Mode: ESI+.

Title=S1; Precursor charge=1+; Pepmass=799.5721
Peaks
{159.1167, 41} = C12H15+
{213.1637, 58} = C16H21+
{245.1534, 45} = C16H21O2+
{319.2419, 46} = C24H31+
{337.2521, 63} = C24H33O+
{355.2633, 999} = C24H35O2+
{356.2665, 109}
{373.2738, 409} = C24H37O3+
{374.2772, 41}
Annotation: The ion is C48H79O9+. This ion alone may not settle the call. Eluted at 297 s.

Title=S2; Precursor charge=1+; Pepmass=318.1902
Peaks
{55.0183, 170} = C3H3O+
{80.9480, 79}
{82.9450, 138}
{90.9766, 207}
{107.9666, 61}
{113.0596, 999} = C6H9O2+
{182.8946, 214}
Annotation: Ion C15H28NO6+, likely [M+NH4]+ of C15H24O6; structure open. Eluted at 524 s.
Possible structures for C15H24O6 [M+NH4]+ (probability): 2-[2-(2-prop-2-enoyloxypropoxy)propoxy]propyl prop-2-enoate, C=CC(=O)OCC(C)OCC(C)OCC(C)OC(=O)C=C: 0.37 | C=CC(=O)OCC(C)OCC(C)OC(C)COC(=O)C=C: 0.13 | C=CC(=O)OC(C)COCC(C)OCC(C)OC(=O)C=C: 0.08 | C=CC(=O)OCC(C)OC(C)COCC(C)OC(=O)C=C: 0.03 | 3-[3-(3-prop-2-enoyloxypropoxy)propoxy]propyl prop-2-enoate, C=CC(=O)OCCCOCCCOCCCOC(=O)C=C: 0.03 | not listed: 0.36

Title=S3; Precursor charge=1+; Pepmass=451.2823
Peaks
{69.0703, 87}
{81.0700, 65} = C6H9+
{83.0856, 60} = C6H11+
{90.9767, 77}
{112.9999, 372} = CH6O4P+
{137.0594, 102}
{169.0260, 999} = C4H10O5P+
{339.2890, 326} = C21H39O3+
Annotation: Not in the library, but it fragments like LPA 18:1 offset by +14.0157 = +CH2. So [M+H]+ of C22H43O7P. The formula is firmer than the structure. Eluted at 429 s.

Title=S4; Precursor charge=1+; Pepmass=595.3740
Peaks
{146.0604, 45} = C9H8NO+
{159.0918, 164} = C10H11N2+
{188.0705, 999} = C11H10NO2+
{205.0970, 399} = C11H13N2O2+
{209.1327, 173} = C16H17+
{227.1435, 64} = C16H19O+
{227.1796, 60} = C17H23+
{319.2428, 175} = C24H31+
{337.2516, 346} = C24H33O+
{541.3395, 194} = C32H47NO6+•
Annotation: Ion C35H51N2O6+, likely [M+H]+ of C35H50N2O6; structure open. Likely class: Steroids and steroid derivatives. Eluted at 315 s.

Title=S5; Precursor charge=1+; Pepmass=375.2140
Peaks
{65.8834, 32}
{81.0701, 56} = C6H9+
{95.0856, 52} = C7H11+
{109.1007, 44} = C8H13+
{119.0850, 47} = C9H11+
{159.1166, 43} = C12H15+
{339.1937, 72}
{356.2628, 156}
{357.2045, 456} = C20H30NaO4+ loss of H2O
{375.2152, 999} = C20H32NaO5+ precursor
Annotation: Ion C20H32NaO5+, likely [M+Na]+ of C20H32O5; structure open. Eluted at 253 s.

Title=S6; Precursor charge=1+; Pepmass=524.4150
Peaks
{57.0703, 247} = C4H9+
{71.0857, 320} = C5H11+
{73.0286, 587} = C3H5O2+
{85.1013, 100} = C6H13+
{89.0598, 999}
{133.0859, 491}
{177.1121, 111}
{184.8893, 354}
{252.8766, 268}
{283.1753, 95} = C12H27O7+
Annotation: Ion C27H58NO8+, likely [M+NH4]+ of C27H54O8; structure open. Likely class: Carboxylic acids and derivatives. Eluted at 495 s.
Possible structures for C27H54O8 [M+NH4]+ (probability): CCCCCCCCCCCCCCOCCOCCOCCOCCOCCOCCOC=O (in silico): 0.14 | not listed: 0.86

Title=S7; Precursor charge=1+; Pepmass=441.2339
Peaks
{70.0654, 999} = C4H8N+
{72.0811, 76} = C4H10N+
{133.0608, 54} = C4H9N2O3+
{213.0864, 166} = C9H13N2O4+
{230.1134, 605} = C9H16N3O4+
Annotation: Ion C20H33N4O7+, likely [M+H]+ of C20H32N4O7; structure open. Eluted at 223 s.

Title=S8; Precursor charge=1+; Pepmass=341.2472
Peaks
{95.0856, 63} = C7H11+
{107.0857, 189} = C8H11+
{119.0852, 96} = C9H11+
{135.1170, 63} = C10H15+
{159.1174, 150} = C12H15+
{213.1633, 83} = C16H21+
{281.2258, 96} = C21H29+ loss of C2H4O2
{300.1963, 95}
{323.2372, 83} = C23H31O+ loss of H2O
{341.2480, 999} = C23H33O2+ precursor
Annotation: The ion is C23H33O2+. Likely class: Steroids and steroid derivatives. Eluted at 276 s.

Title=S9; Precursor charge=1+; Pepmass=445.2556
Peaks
{51.9323, 16}
{90.0550, 19}
{95.0855, 19} = C7H11+
{326.6647, 20}
{394.8011, 20}
{427.2456, 106} = C24H36NaO5+ loss of H2O
{445.2559, 999} = C24H38NaO6+ precursor
Annotation: The ion is C24H38NaO6+. Eluted at 262 s.
Possible structures for C24H38O6 [M+Na]+ (probability): CCCCC(C)CC(O)C=CC1C(O)CC(=O)C1CC(=O)C1CCC(C(=O)O)CC1: 0.38 | CC(CCC(=O)O)C1CCC2C3C(=O)C(O)C4CC(O)CCC4(C)C3CC(O)C12C: 0.13 | not listed: 0.49

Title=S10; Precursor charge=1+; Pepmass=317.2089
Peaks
{100.1099, 50}
{113.0597, 212} = C6H9O2+
{145.1011, 49} = C11H13+
{232.7583, 60}
{270.9058, 94}
{317.2086, 999} = C18H30NaO3+ precursor
Annotation: The ion is C18H30NaO3+. This ion alone may not settle the call. Eluted at 386 s.

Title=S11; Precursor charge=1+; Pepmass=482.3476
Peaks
{147.1169, 55} = C11H15+
{159.1168, 129} = C12H15+
{213.1642, 107} = C16H21+
{253.1946, 148} = C19H25+
{295.2436, 84}
{367.3007, 46}
{393.2771, 90}
{411.2891, 999} = C27H39O3+ loss of H9NO3
{412.2923, 159}
{429.3003, 493} = C27H41O4+ loss of 2 H2O + NH3
Annotation: Level 3: related to the [M+NH4]+ ion of trihydroxycholestanoic acid, CC(CCCC(C)C1CCC2C3C(O)CC4CC(O)CCC4(C)C3CC(O)C12C)C(=O)O, with +O -H2 (+13.9793 Da). So [M+NH4]+ of C27H44O6. Reads as CH2 oxidized to a carbonyl. The scaffold is a hypothesis. Eluted at 316 s.

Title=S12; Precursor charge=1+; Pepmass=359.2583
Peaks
{81.0699, 211} = C6H9+
{95.0854, 116} = C7H11+
{121.1010, 269} = C9H13+
{133.1012, 125} = C10H13+
{135.1168, 123} = C10H15+
{147.1166, 220} = C11H15+
{159.1170, 394} = C12H15+
{161.1322, 218} = C12H17+
{281.2262, 202}
{341.2478, 999} = C23H33O2+ loss of H2O
Annotation: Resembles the [M+H-H2O]+ spectrum of ChenoDeoxyCholic acid (CC(CCC(=O)O)C1CCC2C3C(O)CC4CC(O)CCC4(C)C3CCC12C, m/z 375.2894); the precursor differs by -CH4. That gives C23H35O3+. The link is tentative. Eluted at 248 s.

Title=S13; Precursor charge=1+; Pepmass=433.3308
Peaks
{81.0701, 438} = C6H9+
{95.0856, 395} = C7H11+
{109.1012, 304} = C8H13+
{133.1015, 316} = C10H13+
{135.1169, 306} = C10H15+
{147.1169, 345} = C11H15+
{149.1329, 333} = C11H17+
{161.1329, 368} = C12H17+
{399.3264, 409}
{415.3213, 999} = C27H43O3+ loss of H2O
Annotation: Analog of 3-hydroxy-5-cholestenoic acid (CC(CCCC(C)C1CCC2C3CC=C4CC(O)CCC4(C)C3CCC12C)C(=O)O); mass difference +15.9949, +O. Likely C27H44O4, observed as [M+H]+. Suggests an extra oxygen (hydroxylated or oxidized form). The formula is firmer than the structure. Eluted at 340 s.

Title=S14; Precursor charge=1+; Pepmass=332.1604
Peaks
{138.0548, 18} = C7H8NO2+
{147.0802, 25} = C10H11O+
{149.0596, 182} = C9H9O2+
{185.2292, 18}
{216.1059, 18}
{255.1128, 141} = C15H15N2O2+ loss of C2H7NO2
{269.1888, 19}
{301.1181, 62} = C16H17N2O4+ loss of CH5N
{314.1490, 75} = C17H20N3O3+ loss of H2O
{332.1603, 999} = C17H22N3O4+ precursor
Annotation: Ion C17H22N3O4+, likely [M+H]+ of C17H21N3O4; structure open. Eluted at 211 s.

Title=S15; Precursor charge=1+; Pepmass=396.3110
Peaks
{60.0811, 162} = C3H10N+
{69.0703, 90} = C5H9+
{85.0285, 999} = C4H5O2+
{95.0855, 72} = C7H11+
{396.3108, 549} = C23H42NO4+ precursor
Annotation: The ion is C23H42NO4+. Eluted at 348 s.

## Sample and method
Organism or sample type: Mus musculus
Acquired on: Q Exactive
Preparation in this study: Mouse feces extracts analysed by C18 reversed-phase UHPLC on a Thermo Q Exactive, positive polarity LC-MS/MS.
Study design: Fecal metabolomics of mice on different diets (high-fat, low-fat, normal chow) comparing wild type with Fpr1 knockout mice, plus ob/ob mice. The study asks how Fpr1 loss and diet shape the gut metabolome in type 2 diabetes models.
Material: feces
Genotype: wild type
Medium: high-fat diet
Data set: SEED - Fpr1
Tags: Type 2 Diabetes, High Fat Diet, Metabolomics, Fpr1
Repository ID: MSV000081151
